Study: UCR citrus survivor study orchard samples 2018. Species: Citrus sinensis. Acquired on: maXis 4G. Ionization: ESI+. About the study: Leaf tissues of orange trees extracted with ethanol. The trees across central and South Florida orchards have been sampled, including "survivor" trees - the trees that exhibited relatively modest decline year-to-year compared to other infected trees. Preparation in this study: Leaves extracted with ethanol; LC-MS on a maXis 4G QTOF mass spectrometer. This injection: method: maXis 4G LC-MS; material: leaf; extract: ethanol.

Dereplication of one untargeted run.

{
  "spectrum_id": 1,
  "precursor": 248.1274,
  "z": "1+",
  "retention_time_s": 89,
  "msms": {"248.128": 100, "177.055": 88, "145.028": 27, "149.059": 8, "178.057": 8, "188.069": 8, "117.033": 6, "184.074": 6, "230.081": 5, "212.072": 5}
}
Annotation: The ion is C14H18NO3+. Class: Cinnamic acids and derivatives.
Assigned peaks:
  117.033: C8H5O+
  145.028: C9H5O2+
  149.059: C9H9O2+
  177.055: C10H9O3+
  184.074: C12H10NO+
  188.069: C11H10NO2+
  248.128: C14H18NO3+ precursor

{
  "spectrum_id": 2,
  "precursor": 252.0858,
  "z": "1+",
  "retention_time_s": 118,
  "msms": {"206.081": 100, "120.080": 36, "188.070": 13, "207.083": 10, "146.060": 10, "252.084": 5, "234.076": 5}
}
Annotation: The ion is C12H14NO5+. Class: Carboxylic acids and derivatives.
Assigned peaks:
  120.080: C8H10N+
  146.060: C9H8NO+
  188.070: C11H10NO2+
  206.081: C11H12NO3+
  234.076: C12H12NO4+
  252.084: C12H14NO5+ precursor

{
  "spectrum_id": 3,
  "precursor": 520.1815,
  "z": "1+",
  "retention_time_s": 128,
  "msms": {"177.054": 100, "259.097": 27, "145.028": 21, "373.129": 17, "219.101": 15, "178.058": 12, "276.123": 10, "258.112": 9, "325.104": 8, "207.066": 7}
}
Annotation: The ion is C25H30NO11+. Class: Carboxylic acids and derivatives.
Assigned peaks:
  145.028: C9H5O2+
  177.054: C10H9O3+
  207.066: C11H11O4+
  219.101: C13H15O3+
  258.112: C15H16NO3+
  259.097: C15H15O4+
  276.123: C15H18NO4+
  325.104: C19H17O5+
  373.129: C20H21O7+

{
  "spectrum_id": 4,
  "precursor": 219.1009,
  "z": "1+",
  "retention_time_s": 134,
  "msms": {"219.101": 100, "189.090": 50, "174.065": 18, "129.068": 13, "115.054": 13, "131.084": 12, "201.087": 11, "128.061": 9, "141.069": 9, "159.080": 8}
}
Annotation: The ion is C13H15O3+.
Assigned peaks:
  115.054: C9H7+
  128.061: C10H8+•
  129.068: C10H9+
  131.084: C10H11+
  141.069: C11H9+
  159.080: C11H11O+
  189.090: C12H13O2+
  219.101: C13H15O3+ precursor

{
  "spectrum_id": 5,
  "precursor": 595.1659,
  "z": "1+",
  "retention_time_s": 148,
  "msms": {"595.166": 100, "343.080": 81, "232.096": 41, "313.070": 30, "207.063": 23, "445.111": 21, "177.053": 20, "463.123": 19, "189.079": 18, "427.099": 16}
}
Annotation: The ion is C27H31O15+. Class: Flavonoids.
Assigned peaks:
  177.053: C10H9O3+
  207.063: C11H11O4+
  313.070: C17H13O6+
  343.080: C18H15O7+
  427.099: C22H19O9+
  445.111: C22H21O10+
  463.123: C22H23O11+
  595.166: C27H31O15+ precursor

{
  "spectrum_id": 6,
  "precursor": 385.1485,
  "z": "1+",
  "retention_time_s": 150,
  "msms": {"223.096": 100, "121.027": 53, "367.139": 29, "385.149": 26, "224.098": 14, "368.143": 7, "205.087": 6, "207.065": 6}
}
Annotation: The ion is C18H25O9+.
Assigned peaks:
  121.027: C7H5O2+
  207.065: C11H11O4+
  223.096: C12H15O4+
  367.139: C18H23O8+
  385.149: C18H25O9+ precursor

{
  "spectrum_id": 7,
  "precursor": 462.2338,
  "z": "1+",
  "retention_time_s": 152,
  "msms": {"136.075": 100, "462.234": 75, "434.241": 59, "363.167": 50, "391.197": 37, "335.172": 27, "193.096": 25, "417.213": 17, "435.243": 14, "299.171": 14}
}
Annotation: C22H32N5O6+; most likely C22H31N5O6 as [M+H]+. No structure assigned. Class: Carboxylic acids and derivatives.
Assigned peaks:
  136.075: C8H10NO+
  193.096: C10H13N2O2+
  299.171: C13H23N4O4+
  391.197: C19H27N4O5+
  417.213: C21H29N4O5+
  434.241: C21H32N5O5+
  462.234: C22H32N5O6+ precursor

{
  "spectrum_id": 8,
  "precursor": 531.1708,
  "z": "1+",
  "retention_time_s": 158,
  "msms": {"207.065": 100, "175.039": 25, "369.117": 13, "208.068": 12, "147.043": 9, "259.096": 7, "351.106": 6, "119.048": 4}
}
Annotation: The ion is C23H31O14+. Class: Cinnamic acids and derivatives.
Assigned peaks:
  119.048: C8H7O+
  147.043: C9H7O2+
  175.039: C10H7O3+
  207.065: C11H11O4+
  259.096: C15H15O4+
  351.106: C17H19O8+
  369.117: C17H21O9+

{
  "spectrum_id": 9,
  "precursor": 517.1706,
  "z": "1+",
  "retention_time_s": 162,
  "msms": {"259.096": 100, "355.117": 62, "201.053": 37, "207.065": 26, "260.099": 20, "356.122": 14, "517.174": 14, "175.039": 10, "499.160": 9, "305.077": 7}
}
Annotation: The ion is C26H29O11+.
Assigned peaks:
  175.039: C10H7O3+
  201.053: C12H9O3+
  207.065: C11H11O4+
  259.096: C15H15O4+
  355.117: C20H19O6+
  499.160: C26H27O10+

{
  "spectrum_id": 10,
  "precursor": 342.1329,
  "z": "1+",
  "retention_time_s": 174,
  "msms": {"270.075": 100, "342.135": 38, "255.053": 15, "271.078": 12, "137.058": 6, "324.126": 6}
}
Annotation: C19H20NO5+; most likely C19H19NO5 as [M+H]+. No structure assigned.
Assigned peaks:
  137.058: C8H9O2+
  255.053: C14H9NO4+•
  270.075: C15H12NO4+
  342.135: C19H20NO5+ precursor

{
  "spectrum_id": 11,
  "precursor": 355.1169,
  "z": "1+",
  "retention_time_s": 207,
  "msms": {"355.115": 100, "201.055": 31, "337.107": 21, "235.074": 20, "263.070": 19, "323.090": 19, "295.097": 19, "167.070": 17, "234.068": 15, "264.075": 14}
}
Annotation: The ion is C20H19O6+.
Assigned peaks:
  167.070: C9H11O3+
  201.055: C12H9O3+
  234.068: C16H10O2+•
  235.074: C16H11O2+
  263.070: C17H11O3+
  264.075: C17H12O3+•
  323.090: C19H15O5+
  337.107: C20H17O5+
  355.115: C20H19O6+ precursor

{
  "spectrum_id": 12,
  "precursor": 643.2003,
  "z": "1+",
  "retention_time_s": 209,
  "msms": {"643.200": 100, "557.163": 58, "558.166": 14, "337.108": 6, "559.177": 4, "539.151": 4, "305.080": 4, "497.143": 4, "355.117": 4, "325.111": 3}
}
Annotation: C30H36O14, [M+Na]+: COc1cc(C2Oc3c(OC)cc(C=CC(=O)OCC4OC(OC(C)(C)C(=O)O)C(O)C(O)C4O)cc3C2CO)ccc1O or an isomer (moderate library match). Compound class: 2-arylbenzofuran flavonoids.
Assigned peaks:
  305.080: C19H13O4+
  643.200: C30H36NaO14+ precursor

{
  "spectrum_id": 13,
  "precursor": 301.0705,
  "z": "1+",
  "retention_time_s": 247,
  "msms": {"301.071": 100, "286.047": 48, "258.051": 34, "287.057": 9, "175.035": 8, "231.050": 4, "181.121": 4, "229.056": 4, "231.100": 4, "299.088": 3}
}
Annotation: The ion is C16H13O6+. Class: Flavonoids.
Assigned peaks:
  258.051: C14H10O5+•
  286.047: C15H10O6+•
  301.071: C16H13O6+ precursor

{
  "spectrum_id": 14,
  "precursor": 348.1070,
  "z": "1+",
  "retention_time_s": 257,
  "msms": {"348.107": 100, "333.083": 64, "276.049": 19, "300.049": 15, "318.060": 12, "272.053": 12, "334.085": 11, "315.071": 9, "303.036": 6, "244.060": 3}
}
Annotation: C17H18NO7+; most likely C17H17NO7 as [M+H]+. No structure assigned. Class: Quinolines and derivatives.
Assigned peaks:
  244.060: C13H10NO4+
  272.053: C14H10NO5+
  276.049: C13H10NO6+
  300.049: C15H10NO6+
  315.071: C16H13NO6+•
  318.060: C15H12NO7+
  333.083: C16H15NO7+•
  348.107: C17H18NO7+ precursor
Ranked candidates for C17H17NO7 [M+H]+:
  1,6-dihydroxy-2,3,4,5-tetramethoxy-10H-acridin-9-one, COc1c(OC)c(O)c2c(=O)c3ccc(O)c(OC)c3[nH]c2c1OC, p=0.19
  none of these, p=0.81

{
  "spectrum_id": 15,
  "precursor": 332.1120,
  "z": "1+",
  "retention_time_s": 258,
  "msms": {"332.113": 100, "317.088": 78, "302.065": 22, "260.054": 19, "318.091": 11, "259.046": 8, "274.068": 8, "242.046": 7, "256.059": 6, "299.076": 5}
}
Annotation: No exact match. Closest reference: buxifoliadine-H, COc1c(O)ccc2c(=O)c3c(O)cc(O)c(OC)c3n(C)c12 ([M+H]+ 318.0972), shifted by +14.0157 (+CH2). Ion C17H18NO6+, neutral C17H17NO6. Likely change: one more CH2 (methylated form or homolog). The formula is firmer than the structure.
Assigned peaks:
  256.059: C14H10NO4+
  259.046: C13H9NO5+•
  260.054: C13H10NO5+
  274.068: C14H12NO5+
  302.065: C15H12NO6+
  317.088: C16H15NO6+•
  332.113: C17H18NO6+ precursor

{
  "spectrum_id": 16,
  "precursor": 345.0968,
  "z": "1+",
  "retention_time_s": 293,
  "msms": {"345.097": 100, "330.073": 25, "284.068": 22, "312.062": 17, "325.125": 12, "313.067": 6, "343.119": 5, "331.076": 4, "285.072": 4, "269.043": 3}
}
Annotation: C18H17O7+; most likely C18H16O7 as [M+H]+. No structure assigned.
Assigned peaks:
  269.043: C15H9O5+
  284.068: C16H12O5+•
  312.062: C17H12O6+•
  330.073: C17H14O7+•
  345.097: C18H17O7+ precursor
Ranked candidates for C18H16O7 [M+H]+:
  Cirsilineol, COc1cc(-c2cc(=O)c3c(O)c(OC)c(OC)cc3o2)ccc1O, p=0.50
  Eupatorin, COc1ccc(-c2cc(=O)c3c(O)c(OC)c(OC)cc3o2)cc1O, p=0.31
  none of these, p=0.19

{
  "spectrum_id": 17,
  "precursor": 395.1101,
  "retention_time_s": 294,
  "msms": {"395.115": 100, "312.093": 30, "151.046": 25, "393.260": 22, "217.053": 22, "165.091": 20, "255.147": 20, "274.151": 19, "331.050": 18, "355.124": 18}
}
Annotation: No confident match or formula.

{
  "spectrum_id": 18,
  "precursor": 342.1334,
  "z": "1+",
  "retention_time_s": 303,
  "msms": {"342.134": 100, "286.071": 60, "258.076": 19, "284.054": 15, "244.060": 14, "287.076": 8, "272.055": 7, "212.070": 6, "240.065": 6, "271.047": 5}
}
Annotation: C19H20NO5+; most likely C19H19NO5 as [M+H]+. No structure assigned. Class: Quinolines and derivatives.
Assigned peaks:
  212.070: C13H10NO2+
  240.065: C14H10NO3+
  244.060: C13H10NO4+
  258.076: C14H12NO4+
  272.055: C14H10NO5+
  284.054: C15H10NO5+
  286.071: C15H12NO5+
  342.134: C19H20NO5+ precursor

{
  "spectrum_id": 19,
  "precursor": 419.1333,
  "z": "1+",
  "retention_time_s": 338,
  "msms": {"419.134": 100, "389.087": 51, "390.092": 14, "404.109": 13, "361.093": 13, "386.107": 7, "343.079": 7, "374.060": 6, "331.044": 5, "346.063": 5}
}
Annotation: COc1ccc(-c2oc3c(OC)c(OC)c(OC)c(O)c3c(=O)c2OC)cc1OC or a close isomer (C21H22O9, [M+H]+).
Assigned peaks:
  331.044: C16H11O8+
  343.079: C18H15O7+
  389.087: C19H17O9+
  404.109: C20H20O9+•
  419.134: C21H23O9+ precursor
Ranked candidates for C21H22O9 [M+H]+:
  COc1ccc(-c2oc3c(OC)c(OC)c(OC)c(O)c3c(=O)c2OC)cc1OC, p=0.16
  7-Hydroxy-3,3',4',5,6,8-hexamethoxyflavone, COc1ccc(-c2oc3c(OC)c(O)c(OC)c(OC)c3c(=O)c2OC)cc1OC, p=0.04
  COc1ccc(-c2oc3c(O)c(OC)c(OC)c(OC)c3c(=O)c2OC)cc1OC, p=0.04
  6-Hydroxy-3,3',4',5,7,8-hexamethoxyflavone, COc1ccc(-c2oc3c(OC)c(OC)c(O)c(OC)c3c(=O)c2OC)cc1OC, p=0.03
  5-Hydroxy-3,6,7,8,2',4'-hexamethoxyflavone, COc1ccc(-c2oc3c(OC)c(OC)c(OC)c(O)c3c(=O)c2OC)c(OC)c1, p=0.03
  none of these, p=0.70

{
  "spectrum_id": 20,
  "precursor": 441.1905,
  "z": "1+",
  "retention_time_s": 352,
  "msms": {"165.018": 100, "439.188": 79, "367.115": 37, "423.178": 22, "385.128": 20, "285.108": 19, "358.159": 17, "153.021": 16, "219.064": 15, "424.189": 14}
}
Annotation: The ion is C25H29O7+.
Assigned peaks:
  165.018: C8H5O4+
  219.064: C12H11O4+
  367.115: C21H19O6+
  385.128: C21H21O7+
  423.178: C25H27O6+
  424.189: C25H28O6+•

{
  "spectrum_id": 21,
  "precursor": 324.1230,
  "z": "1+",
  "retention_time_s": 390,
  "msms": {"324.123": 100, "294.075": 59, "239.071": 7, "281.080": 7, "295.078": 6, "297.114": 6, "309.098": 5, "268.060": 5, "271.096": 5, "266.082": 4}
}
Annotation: The ion is C19H18NO4+.
Assigned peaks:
  239.071: C15H11O3+
  266.082: C16H12NO3+
  268.060: C15H10NO4+
  271.096: C16H15O4+
  281.080: C17H13O4+
  294.075: C17H12NO4+
  324.123: C19H18NO4+ precursor

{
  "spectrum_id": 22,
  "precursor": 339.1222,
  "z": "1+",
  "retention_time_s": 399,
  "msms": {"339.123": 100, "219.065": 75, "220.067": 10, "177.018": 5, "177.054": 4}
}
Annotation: C20H19O5+; most likely C20H18O5 as [M+H]+. No structure assigned.
Assigned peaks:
  177.018: C9H5O4+
  177.054: C10H9O3+
  219.065: C12H11O4+
  339.123: C20H19O5+ precursor
Ranked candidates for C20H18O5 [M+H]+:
  CC1(C)C=Cc2c(cc(O)c(C(=O)C=Cc3ccc(O)cc3)c2O)O1, p=0.08
  CC1(C)C=Cc2c(cc(O)c3c2OC(c2ccc(O)cc2)CC3=O)O1, p=0.04
  none of these, p=0.88

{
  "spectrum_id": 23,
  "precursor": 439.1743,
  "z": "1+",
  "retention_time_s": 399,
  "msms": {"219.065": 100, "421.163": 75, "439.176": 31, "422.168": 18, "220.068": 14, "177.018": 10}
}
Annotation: C25H27O7+; most likely C25H26O7 as [M+H]+. No structure assigned.
Assigned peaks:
  177.018: C9H5O4+
  219.065: C12H11O4+
  421.163: C25H25O6+
  439.176: C25H27O7+ precursor

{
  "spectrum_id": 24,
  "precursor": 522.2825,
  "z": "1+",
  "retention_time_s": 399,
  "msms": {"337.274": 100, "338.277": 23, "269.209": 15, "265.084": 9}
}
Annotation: The ion is C24H45NO9P+. Class: Glycerophospholipids.
Assigned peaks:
  269.209: C16H29O3+
  337.274: C21H37O3+

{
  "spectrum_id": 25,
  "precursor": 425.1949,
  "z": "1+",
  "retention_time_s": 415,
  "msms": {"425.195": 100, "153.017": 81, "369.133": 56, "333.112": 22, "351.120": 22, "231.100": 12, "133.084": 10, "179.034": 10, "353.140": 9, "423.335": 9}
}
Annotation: C25H29O6+; most likely C25H28O6 as [M+H]+. No structure assigned. Class: Flavonoids.
Assigned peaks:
  153.017: C7H5O4+
  179.034: C9H7O4+
  231.100: C14H15O3+
  351.120: C21H19O5+
  369.133: C21H21O6+
  425.195: C25H29O6+ precursor

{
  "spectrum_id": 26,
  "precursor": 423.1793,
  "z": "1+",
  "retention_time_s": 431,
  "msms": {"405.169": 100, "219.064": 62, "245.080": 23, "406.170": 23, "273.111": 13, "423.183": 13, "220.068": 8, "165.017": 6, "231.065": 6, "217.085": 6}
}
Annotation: C25H27O6+; most likely C25H26O6 as [M+H]+. No structure assigned. Class: Flavonoids.
Assigned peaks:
  165.017: C8H5O4+
  217.085: C13H13O3+
  219.064: C12H11O4+
  231.065: C13H11O4+
  245.080: C14H13O4+
  273.111: C16H17O4+
  405.169: C25H25O5+
  423.183: C25H27O6+ precursor
Ranked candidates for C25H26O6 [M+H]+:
  C=C(C)C(O)Cc1cc(C2CC(=O)c3c(O)cc4c(c3O2)C=CC(C)(C)O4)ccc1O (in silico), p=0.15
  none of these, p=0.85

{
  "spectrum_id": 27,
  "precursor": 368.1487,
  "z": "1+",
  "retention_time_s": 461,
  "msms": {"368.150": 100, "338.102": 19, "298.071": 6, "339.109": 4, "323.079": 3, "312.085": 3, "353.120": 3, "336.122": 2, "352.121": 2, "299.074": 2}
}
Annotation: C21H22NO5+; most likely C21H21NO5 as [M+H]+. No structure assigned. Class: Quinolines and derivatives.
Assigned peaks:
  298.071: C16H12NO5+
  312.085: C17H14NO5+
  336.122: C20H18NO4+
  338.102: C19H16NO5+
  339.109: C19H17NO5+•
  368.150: C21H22NO5+ precursor

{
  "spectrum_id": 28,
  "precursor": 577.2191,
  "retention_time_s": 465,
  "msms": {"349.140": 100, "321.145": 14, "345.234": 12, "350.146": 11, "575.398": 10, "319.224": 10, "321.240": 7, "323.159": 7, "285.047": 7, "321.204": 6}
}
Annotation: No annotation.

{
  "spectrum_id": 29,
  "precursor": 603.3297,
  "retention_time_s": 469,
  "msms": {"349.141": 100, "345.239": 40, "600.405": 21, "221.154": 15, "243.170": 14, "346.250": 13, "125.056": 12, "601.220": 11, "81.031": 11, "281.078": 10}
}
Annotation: No annotation.

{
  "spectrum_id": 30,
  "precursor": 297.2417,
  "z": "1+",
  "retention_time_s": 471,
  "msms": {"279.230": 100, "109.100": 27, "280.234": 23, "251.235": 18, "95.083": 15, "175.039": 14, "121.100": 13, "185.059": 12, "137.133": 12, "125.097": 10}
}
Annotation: The ion is C18H33O3+.
Assigned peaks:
  109.100: C8H13+
  121.100: C9H13+
  137.133: C10H17+
  251.235: C17H31O+
  279.230: C18H31O2+

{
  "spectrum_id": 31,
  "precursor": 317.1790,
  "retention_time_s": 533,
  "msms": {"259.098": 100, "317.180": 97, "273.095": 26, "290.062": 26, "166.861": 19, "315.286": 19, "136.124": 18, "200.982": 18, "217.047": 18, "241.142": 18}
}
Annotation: Unassigned.

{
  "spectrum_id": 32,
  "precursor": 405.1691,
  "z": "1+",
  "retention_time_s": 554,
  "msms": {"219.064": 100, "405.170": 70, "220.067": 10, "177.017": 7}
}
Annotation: C25H25O5+; most likely C25H24O5 as [M+H]+. No structure assigned.
Assigned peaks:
  177.017: C9H5O4+
  219.064: C12H11O4+
  405.170: C25H25O5+ precursor
Ranked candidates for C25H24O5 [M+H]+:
  CC1(C)C=Cc2cc(C3CC(=O)c4c(O)cc5c(c4O3)C=CC(C)(C)O5)ccc2O1, p=0.25
  CC1(C)C=Cc2cc(C3CC(=O)c4c(cc5c(c4O)C=CC(C)(C)O5)O3)ccc2O1 (in silico), p=0.08
  none of these, p=0.67

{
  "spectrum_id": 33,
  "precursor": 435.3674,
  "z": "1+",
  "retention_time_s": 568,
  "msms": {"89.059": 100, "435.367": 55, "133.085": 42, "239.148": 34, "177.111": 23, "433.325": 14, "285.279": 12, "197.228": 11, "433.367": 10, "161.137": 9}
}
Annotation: C24H51O6+; most likely C24H50O6 as [M+H]+. No structure assigned. Class: Organooxygen compounds.
Assigned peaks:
  239.148: C10H23O6+
  285.279: C18H37O2+
  435.367: C24H51O6+ precursor
Ranked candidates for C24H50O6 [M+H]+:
  CCCCCCCCCCCCCCOCCOCCOCCOCCOCCO, p=0.47
  none of these, p=0.53

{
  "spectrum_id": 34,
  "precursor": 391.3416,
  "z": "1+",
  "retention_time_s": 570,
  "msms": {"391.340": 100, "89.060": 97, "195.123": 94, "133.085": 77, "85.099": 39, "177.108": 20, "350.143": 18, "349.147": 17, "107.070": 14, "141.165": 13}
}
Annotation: C22H47O5+; most likely C22H46O5 as [M+H]+. No structure assigned. Class: Organooxygen compounds.
Assigned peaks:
  107.070: C4H11O3+
  195.123: C8H19O5+
  391.340: C22H47O5+ precursor
Ranked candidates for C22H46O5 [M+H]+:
  2-[2-[2-(2-tetradecoxyethoxy)ethoxy]ethoxy]ethanol, CCCCCCCCCCCCCCOCCOCCOCCOCCO, p=0.48
  none of these, p=0.52

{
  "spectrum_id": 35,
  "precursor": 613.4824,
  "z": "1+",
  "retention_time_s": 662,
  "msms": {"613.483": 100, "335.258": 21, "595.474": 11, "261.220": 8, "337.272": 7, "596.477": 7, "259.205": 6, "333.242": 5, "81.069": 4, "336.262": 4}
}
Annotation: The ion is C39H65O5+. Class: Glycerolipids.
Assigned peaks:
  81.069: C6H9+
  259.205: C18H27O+
  261.220: C18H29O+
  333.242: C21H33O3+
  335.258: C21H35O3+
  337.272: C21H37O3+
  595.474: C39H63O4+
  596.477: C39H64O4+•
  613.483: C39H65O5+ precursor

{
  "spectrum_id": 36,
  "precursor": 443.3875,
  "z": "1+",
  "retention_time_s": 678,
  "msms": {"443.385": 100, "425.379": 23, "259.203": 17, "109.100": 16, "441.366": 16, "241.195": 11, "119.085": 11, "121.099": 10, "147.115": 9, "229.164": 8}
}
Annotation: The ion is C30H51O2+.
Assigned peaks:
  109.100: C8H13+
  119.085: C9H11+
  147.115: C11H15+
  241.195: C18H25+
  259.203: C18H27O+
  425.379: C30H49O+
  443.385: C30H51O2+ precursor
